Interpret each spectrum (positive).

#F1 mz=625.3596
{"mass_to_charge": [468.250, 593.335, 622.030, 469.254, 344.174, 594.338, 466.236, 343.167, 623.034, 180.101, 467.240, 301.155, 591.319, 373.177, 377.171, 345.177, 470.257, 329.151, 595.341, 540.006, 592.323, 502.257], "intensity": [100, 70, 58, 35, 34, 29, 27, 16, 13, 13, 12, 10, 9, 9, 7, 7, 7, 7, 6, 5, 5, 4], "label": ["", "C33H45N4O6+", "", "", "C22H22N3O+", "", "C31H32NO3+", "", "", "C10H14NO2+", "", "C17H21N2O3+", "C33H43N4O6+", "", "", "", "", "", "", "", "", "C31H36NO5+"]}
Result: Ion C34H49N4O7+, likely [M+H]+ of C34H48N4O7; structure open. Likely class: Tetrapyrroles and derivatives. Retention 3.6 min.

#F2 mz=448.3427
{"mass_to_charge": [430.332, 431.335, 325.155, 128.070, 180.101, 273.222, 432.339], "intensity": [100, 32, 19, 13, 6, 6, 5], "label": ["C27H44NO3+", "", "", "C6H10NO2+", "C10H14NO2+", "C19H29O+", ""]}
Result: Ion formula C27H46NO4+; adduct and structure open. Likely class: Steroids and steroid derivatives. Retention 3.7 min.

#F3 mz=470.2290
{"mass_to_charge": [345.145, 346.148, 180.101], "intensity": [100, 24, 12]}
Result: Not annotated. Retention 3.8 min.

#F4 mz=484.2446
{"mass_to_charge": [359.161, 331.165, 360.164, 358.153, 180.102, 271.145, 332.170, 152.070, 299.139, 166.086, 194.082], "intensity": [100, 34, 23, 9, 8, 8, 7, 6, 6, 6, 5], "label": ["", "C18H23N2O4+", "", "", "C10H14NO2+", "C16H19N2O2+", "", "C8H10NO2+", "C17H19N2O3+", "C9H12NO2+", ""]}
Result: Ion C26H34N3O6+, likely [M+H]+ of C26H33N3O6; structure open. Likely class: Tetrapyrroles and derivatives. Retention 3.9 min.

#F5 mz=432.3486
{"mass_to_charge": [432.348, 414.338, 415.343, 162.128, 396.327, 273.221, 140.107, 180.102, 161.132, 112.075, 242.121, 430.331, 416.346, 159.116, 255.211, 139.111, 121.101, 166.086], "intensity": [100, 79, 27, 15, 10, 7, 7, 7, 5, 5, 4, 4, 4, 4, 3, 3, 3, 3], "label": ["precursor", "C27H44NO2+", "", "C11H16N+", "", "C19H29O+", "C8H14NO+", "C10H14NO2+", "C12H17+", "C6H10NO+", "", "", "", "C12H15+", "C19H27+", "C9H15O+", "C9H13+", "C9H12NO2+"]}
Result: Ion C27H46NO3+, likely [M+H]+ of C27H45NO3; structure open. Likely class: Steroids and steroid derivatives. Retention 3.9 min.
Structure candidates for C27H45NO3 [M+H]+, most likely first: CC1CNC2C(C)C3C(CC4C5CCC6CC(O)CCC6(C)C5CCC43C)OC2(O)C1 (0.35); CC1CNC2(CC1O)OC1CC3C4CCC5CC(O)CCC5(C)C4CCC3(C)C1C2C (0.06); Peimine, CC1CCC2N(C1)CC1C3CC4C(CC(O)C5CC(O)CCC54C)C3CCC1C2(C)O (0.03); not listed (0.56)

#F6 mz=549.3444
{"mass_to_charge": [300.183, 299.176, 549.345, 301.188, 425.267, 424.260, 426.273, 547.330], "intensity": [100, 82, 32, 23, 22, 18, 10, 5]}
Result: No annotation. Retention 3.9 min.

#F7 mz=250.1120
{"mass_to_charge": [182.050, 134.046, 165.022, 194.050, 152.055, 167.027, 184.046, 250.113], "intensity": [100, 34, 17, 10, 7, 7, 6, 5], "label": ["C6H8N5S+", "C5H4N5+", "C6H5N4S+", "C7H8N5S+", "", "", "", "precursor"]}
Result: Ion C11H16N5S+, likely [M+H]+ of C11H15N5S; structure open. Likely class: Imidazopyrimidines. Retention 4.0 min.
Structure candidates for C11H15N5S [M+H]+, most likely first: N-(3-methylbut-2-enyl)-2-methylsulfanyl-7H-purin-6-amine, CSc1nc(NCC=C(C)C)c2[nH]cnc2n1 (0.34); not listed (0.66)

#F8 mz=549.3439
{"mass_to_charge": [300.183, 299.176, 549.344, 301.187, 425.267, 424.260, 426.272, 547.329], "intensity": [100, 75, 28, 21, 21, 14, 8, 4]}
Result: Not annotated. Retention 4.0 min.

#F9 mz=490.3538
{"mass_to_charge": [430.332, 273.221, 490.354, 412.322, 431.336, 383.295, 255.211, 161.132, 472.343, 274.225, 413.324, 384.299, 121.065, 165.091, 473.346, 161.096, 178.122, 432.338], "intensity": [100, 55, 47, 33, 31, 30, 19, 18, 17, 12, 11, 9, 8, 7, 6, 6, 5, 5], "label": ["C27H44NO3+", "C19H29O+", "precursor", "C27H42NO2+", "", "C26H39O2+", "C19H27+", "C12H17+", "C29H46NO4+", "", "", "", "C8H9O+", "C10H13O2+", "", "C11H13O+", "C11H16NO+", ""]}
Result: Ion formula C29H48NO5+; adduct and structure open. Likely class: Steroids and steroid derivatives. Retention 4.0 min.

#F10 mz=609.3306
{"mass_to_charge": [180.102, 301.155, 484.245, 305.150, 485.247, 303.171, 287.140, 168.101, 166.086, 317.151, 486.260, 464.221, 293.186, 302.159, 465.223, 466.235, 181.105, 589.303, 343.166, 331.166, 468.249, 275.176], "intensity": [100, 59, 44, 20, 18, 16, 16, 12, 11, 11, 10, 10, 10, 10, 10, 9, 9, 9, 9, 8, 8, 7], "label": ["C10H14NO2+", "C17H21N2O3+", "", "C16H21N2O4+", "", "C17H23N2O3+", "C16H19N2O3+", "C9H14NO2+", "C9H12NO2+", "", "", "C31H30NO3+", "C16H25N2O3+", "", "C28H33O6+", "", "", "", "C19H23N2O4+", "C18H23N2O4+", "C26H34N3O5+", "C16H23N2O2+"]}
Result: Ion C33H45N4O7+, likely [M+H]+ of C33H44N4O7; structure open. Likely class: Tetrapyrroles and derivatives. Retention 4.3 min.
Structure candidates for C33H44N4O7 [M+H]+, most likely first: CCC1=C(C)C(Cc2[nH]c(Cc3[nH]c(CC4NC(=O)C(C)=C4CCO)c(C)c3CCC(=O)O)c(CCC(=O)O)c2C)NC1=O (0.13); not listed (0.87)

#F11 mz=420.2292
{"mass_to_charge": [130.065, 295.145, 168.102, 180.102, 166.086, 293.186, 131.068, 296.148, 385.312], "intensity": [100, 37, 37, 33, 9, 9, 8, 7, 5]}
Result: No confident match or formula. Retention 4.4 min.

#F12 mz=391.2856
{"mass_to_charge": [355.264, 327.269, 161.132, 147.116, 309.258, 215.179, 337.254, 145.101, 159.116, 133.100, 199.148, 213.163, 201.163, 333.240, 135.117, 121.100, 356.267, 109.100, 119.085, 107.085, 373.275, 187.148], "intensity": [100, 68, 63, 56, 54, 51, 47, 44, 39, 38, 38, 33, 32, 31, 30, 27, 26, 23, 23, 23, 21, 21], "label": ["C24H35O2+", "", "C12H17+", "C11H15+", "C23H33+", "C16H23+", "", "C11H13+", "C12H15+", "C10H13+", "C15H19+", "C16H21+", "C15H21+", "", "C10H15+", "C9H13+", "", "C8H13+", "C9H11+", "C8H11+", "", "C14H19+"]}
Result: [M+H]+, C24H38O4, CC(CCC(=O)O)C1CCC2C3CCC4CC(O)CCC4(C)C3CC(=O)C12C, 12-Ketolithocholic acid [level 2]. (Lipids and lipid-like molecules > Steroids and steroid derivatives). Retention 4.7 min.

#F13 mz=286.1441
{"mass_to_charge": [201.055, 135.044, 143.049, 171.043, 115.053, 286.144, 202.059, 131.049, 173.059, 159.044, 151.098, 112.075, 161.059], "intensity": [100, 38, 22, 22, 17, 16, 12, 10, 9, 5, 4, 4, 4], "label": ["C12H9O3+ (*C(=O)C=CC=Cc1ccc2c(c1)OCO2)", "C8H7O2+", "C10H7O+", "C11H7O2+", "C9H7+", "precursor", "", "", "C11H9O2+ (*C=CC=Cc1ccc2c(c1)OCO2)", "C10H7O2+", "", "C6H10NO+ (*C(=O)N1CCCCC1)", ""]}
Result: [M+H]+, C17H19NO3, O=C(C=CC=Cc1ccc2c(c1)OCO2)N1CCCCC1, Piperine [level 2]. Belongs to Alkaloids and derivatives. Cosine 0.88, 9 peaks. Retention 4.7 min.

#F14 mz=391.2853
{"mass_to_charge": [309.259, 145.101, 355.264, 310.262, 199.148, 149.132, 337.254, 215.180, 201.164, 213.164, 147.116, 159.117, 356.268, 161.132, 227.180, 133.101, 107.085, 319.243, 121.100, 245.154, 187.148, 119.085], "intensity": [100, 58, 52, 24, 23, 23, 22, 22, 19, 17, 17, 15, 14, 12, 12, 11, 10, 9, 9, 9, 8, 8], "label": ["C23H33+", "C11H13+", "C24H35O2+", "", "C15H19+", "C11H17+", "", "C16H23+", "C15H21+", "C16H21+", "C11H15+", "C12H15+", "", "C12H17+", "C17H23+", "C10H13+", "C8H11+", "", "C9H13+", "C16H21O2+", "C14H19+", "C9H11+"]}
Result: [M+H]+, C24H38O4, C1CC(C(C)CCC(=O)O)C2(C)C(=O)CC3C(CCC4CC(O)CCC43C)C12, 12-Ketolithocholic acid [level 2]. Class: Steroids and steroid derivatives. Retention 4.8 min.

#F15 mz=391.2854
{"mass_to_charge": [309.258, 145.101, 355.264, 199.148, 310.262, 337.254, 149.132, 215.180, 201.164, 213.164, 147.116, 159.117, 356.269, 227.180, 161.132, 107.085, 133.101, 119.085, 245.154, 319.243, 121.101, 187.148], "intensity": [100, 58, 54, 25, 25, 23, 23, 22, 20, 18, 18, 15, 14, 13, 12, 11, 11, 10, 9, 9, 8, 8], "label": ["C23H33+", "C11H13+", "", "C15H19+", "", "", "C11H17+", "C16H23+", "C15H21+", "C16H21+", "C11H15+", "C12H15+", "", "C17H23+", "C12H17+", "C8H11+", "C10H13+", "C9H11+", "C16H21O2+", "", "C9H13+", "C14H19+"]}
Result: [M+H]+, C24H38O4, CC(CCC(=O)O)C1CCC2C3CCC4CC(O)CCC4(C)C3CC(=O)C12C, 12-Ketolithocholic acid [level 2]. Belongs to Lipids and lipid-like molecules / Steroids and steroid derivatives. Retention 4.8 min.

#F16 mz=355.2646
{"mass_to_charge": [145.101, 309.259, 149.133, 355.263, 161.132, 147.117, 201.163, 121.101, 199.147, 159.118, 135.117, 175.147, 107.085, 109.101, 119.084, 215.178, 133.101, 187.147, 310.261, 213.164, 105.068, 95.086], "intensity": [100, 82, 53, 44, 44, 43, 36, 33, 32, 32, 27, 26, 25, 22, 22, 22, 21, 21, 21, 20, 19, 17], "label": ["C11H13+", "", "C11H17+", "precursor", "C12H17+", "C11H15+", "C15H21+", "C9H13+", "C15H19+", "", "C10H15+", "C13H19+", "C8H11+", "C8H13+", "C9H11+", "C16H23+", "C10H13+", "C14H19+", "", "C16H21+", "C8H9+", "C7H11+"]}
Result: Ion formula C24H35O2+; adduct and structure open. Likely class: Steroids and steroid derivatives. Possibly formed in the source. Retention 4.9 min.

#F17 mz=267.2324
{"mass_to_charge": [95.085, 81.069, 109.101, 107.085, 93.069, 135.116, 79.054, 121.101, 67.054, 149.133, 209.119, 105.069, 91.054, 123.115, 133.101, 96.089, 119.085, 110.104, 83.086, 97.063, 94.074, 231.212], "intensity": [100, 72, 39, 29, 29, 24, 23, 21, 20, 17, 17, 16, 14, 13, 10, 8, 8, 7, 7, 6, 6, 6], "label": ["C7H11+", "C6H9+", "C8H13+", "C8H11+", "C7H9+", "C10H15+", "C6H7+", "C9H13+", "C5H7+", "C11H17+", "", "C8H9+", "C7H7+", "", "C10H13+", "", "C9H11+", "", "C6H11+", "", "", ""]}
Result: Ion formula C17H31O2+; adduct and structure open. Retention 4.9 min.

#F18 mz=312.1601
{"mass_to_charge": [169.064, 141.070, 227.071, 197.059, 199.075, 131.048, 170.068, 112.076, 142.073, 228.073, 103.054, 161.059, 138.091, 164.108], "intensity": [100, 80, 49, 28, 25, 22, 11, 9, 8, 7, 6, 6, 5, 5], "label": ["C12H9O+", "C11H9+", "C14H11O3+", "C13H9O2+", "C13H11O2+", "C9H7O+", "", "C6H10NO+", "", "", "C8H7+", "C10H9O2+", "C8H12NO+", ""]}
Result: Ion formula C19H22NO3+; adduct and structure open. Likely class: Benzodioxoles. Retention 5.1 min.

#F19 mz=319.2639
{"mass_to_charge": [95.085, 81.070, 93.070, 91.055, 107.085, 113.059, 105.069, 109.100, 121.101, 79.054, 147.117, 131.085, 119.085, 133.101, 135.116, 161.131, 95.048, 145.101, 149.133, 159.116, 123.118, 81.034], "intensity": [100, 82, 77, 57, 53, 52, 50, 48, 44, 44, 43, 42, 35, 34, 30, 30, 30, 27, 25, 23, 22, 18], "label": ["C7H11+", "C6H9+", "C7H9+", "C7H7+", "C8H11+", "C6H9O2+", "C8H9+", "C8H13+", "C9H13+", "C6H7+", "C11H15+", "C10H11+", "C9H11+", "C10H13+", "C10H15+", "C12H17+", "C6H7O+", "C11H13+", "C11H17+", "C12H15+", "", "C5H5O+"]}
Result: Ion formula C21H35O2+; adduct and structure open. Retention 5.1 min.

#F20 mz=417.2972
{"mass_to_charge": [145.061, 237.222, 106.049, 266.249, 163.071, 116.033, 415.280, 219.211, 97.101, 238.224, 149.133, 135.116, 381.278, 121.101, 312.254, 397.312, 146.064, 83.085, 267.251, 147.116, 107.085, 255.210], "intensity": [100, 66, 57, 33, 21, 19, 14, 13, 11, 10, 10, 9, 9, 9, 8, 8, 7, 7, 6, 6, 5, 5], "label": ["C5H9N2O3+", "C16H29O+", "C3H8NO3+", "C17H32NO+", "C5H11N2O4+", "C4H6NO3+", "", "C16H27+", "C7H13+", "", "C11H17+", "C10H15+", "", "C9H13+", "", "", "", "C6H11+", "", "C11H15+", "C8H11+", "C19H27+"]}
Result: Ion C21H41N2O6+, likely [M+H]+ of C21H40N2O6; structure open. Likely class: Carboxylic acids and derivatives. Retention 5.3 min.
Structure candidates for C21H40N2O6 [M+H]+, most likely first: CCCCCCCCCCCCCC(O)CC(=O)NCC(=O)NC(CO)C(=O)O (in silico) (0.13); CC(C)CCCCCCCCCCC(O)CC(=O)NCC(=O)NC(CO)C(=O)O (in silico) (0.07); not listed (0.80)

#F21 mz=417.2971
{"mass_to_charge": [145.060, 106.050, 237.221, 266.248, 116.034, 163.071, 415.284, 219.211, 135.116, 97.100, 238.224, 121.101, 149.132, 267.252, 119.085, 95.085, 312.254, 83.086, 147.116, 163.149, 397.311, 381.275], "intensity": [100, 60, 57, 39, 26, 22, 15, 14, 13, 10, 10, 9, 9, 8, 7, 7, 7, 7, 7, 7, 7, 7], "label": ["C5H9N2O3+", "C3H8NO3+", "C16H29O+", "C17H32NO+", "C4H6NO3+", "C5H11N2O4+", "", "C16H27+", "C10H15+", "C7H13+", "", "C9H13+", "C11H17+", "", "C9H11+", "C7H11+", "C18H34NO3+", "C6H11+", "C11H15+", "C12H19+", "", "C21H37N2O4+"]}
Result: Ion C21H41N2O6+, likely [M+H]+ of C21H40N2O6; structure open. Likely class: Carboxylic acids and derivatives. Retention 5.3 min.
Structure candidates for C21H40N2O6 [M+H]+, most likely first: CCCCCCCCCCCCCC(O)CC(=O)NCC(=O)NC(CO)C(=O)O (in silico) (0.13); CC(C)CCCCCCCCCCC(O)CC(=O)NCC(=O)NC(CO)C(=O)O (in silico) (0.07); not listed (0.80)

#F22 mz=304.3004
{"mass_to_charge": [91.054, 212.238, 304.301, 215.106, 245.119, 213.241, 254.285, 209.106, 284.296, 145.100, 93.070, 121.100, 216.114, 159.116, 92.057, 180.101, 246.120, 266.283, 234.116, 275.129, 95.088], "intensity": [100, 89, 47, 20, 15, 14, 12, 11, 11, 10, 9, 8, 8, 8, 7, 6, 5, 5, 5, 4, 4], "label": ["C7H7+", "C14H30N+", "precursor", "", "", "", "C17H36N+", "", "", "C11H13+", "C7H9+", "C9H13+", "", "C12H15+", "", "", "", "C18H36N+", "", "", ""]}
Result: Benzododecinium, CCCCCCCCCCCC[N+](C)(C)Cc1ccccc1 or a close isomer (C21H38N, [M]+). Likely class: Benzene and substituted derivatives. Retention 5.4 min.
Structure candidates for C21H38N [M]+, most likely first: Benzododecinium, CCCCCCCCCCCC[N+](C)(C)Cc1ccccc1 (0.91); not listed (0.09)

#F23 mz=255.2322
{"mass_to_charge": [135.117, 83.086, 93.070, 107.085, 121.101, 95.085, 149.133, 81.070, 97.101, 97.064, 69.070, 79.054, 109.101, 111.080, 163.148, 125.095, 139.111, 153.127, 91.054, 67.055, 105.069, 167.086], "intensity": [100, 100, 99, 94, 75, 73, 72, 71, 71, 69, 68, 53, 44, 41, 40, 38, 30, 25, 22, 21, 20, 18], "label": ["C10H15+", "C6H11+", "C7H9+", "C8H11+", "C9H13+", "C7H11+", "", "C6H9+", "C7H13+", "C6H9O+", "C5H9+", "C6H7+", "C8H13+", "C7H11O+", "", "C8H13O+", "C9H15O+", "C10H17O+", "C7H7+", "C5H7+", "C8H9+", ""]}
Result: Ion formula C16H31O2+; adduct and structure open. Likely class: Fatty Acyls. Retention 5.4 min.

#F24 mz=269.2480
{"mass_to_charge": [95.085, 121.101, 81.070, 109.101, 79.054, 93.069, 107.085, 135.116, 67.055, 87.043, 97.065, 91.054, 149.132, 83.086, 137.134, 69.070, 163.148, 251.236, 97.102, 69.034, 105.043, 191.179], "intensity": [100, 49, 49, 48, 47, 44, 42, 42, 26, 21, 18, 14, 13, 13, 12, 9, 9, 8, 7, 6, 6, 6], "label": ["C7H11+", "C9H13+", "C6H9+", "C8H13+", "C6H7+", "C7H9+", "C8H11+", "C10H15+", "", "C4H7O2+", "C6H9O+", "C7H7+", "", "C6H11+", "", "C5H9+", "", "C17H31O+", "", "", "", "C14H23+"]}
Result: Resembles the [M+H-H2O]+ spectrum of Avocadene 1-acetate (C=CCCCCCCCCCCCC(O)CC(O)COC(C)=O, m/z 311.2581); the precursor differs by -C2H2O. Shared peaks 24, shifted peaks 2. Ion formula C17H33O2+. The scaffold is a hypothesis. Retention 5.5 min.

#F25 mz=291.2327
{"mass_to_charge": [113.060, 95.049, 95.085, 93.069, 121.100, 81.071, 105.069, 135.115, 107.083, 149.132, 119.084, 131.084, 159.115, 81.034, 79.055, 133.100, 151.112, 114.062, 107.048, 147.115, 163.145, 109.101], "intensity": [100, 43, 33, 27, 26, 25, 25, 24, 22, 22, 20, 15, 14, 13, 13, 13, 13, 12, 12, 11, 10, 10], "label": ["C6H9O2+", "C6H7O+", "C7H11+", "C7H9+", "C9H13+", "", "C8H9+", "", "", "C11H17+", "", "", "C12H15+", "C5H5O+", "", "C10H13+", "C10H15O+", "", "C7H7O+", "", "", "C8H13+"]}
Result: Ion formula C19H31O2+; adduct and structure open. Retention 5.7 min.

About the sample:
Species: Homo sapiens
MS platform: maXis
Preparation in this study: Fecal reference materials analysed by LC-QTOF (maXis) in positive polarity; blanks and pooled QC mix injected between sample batches.
Sample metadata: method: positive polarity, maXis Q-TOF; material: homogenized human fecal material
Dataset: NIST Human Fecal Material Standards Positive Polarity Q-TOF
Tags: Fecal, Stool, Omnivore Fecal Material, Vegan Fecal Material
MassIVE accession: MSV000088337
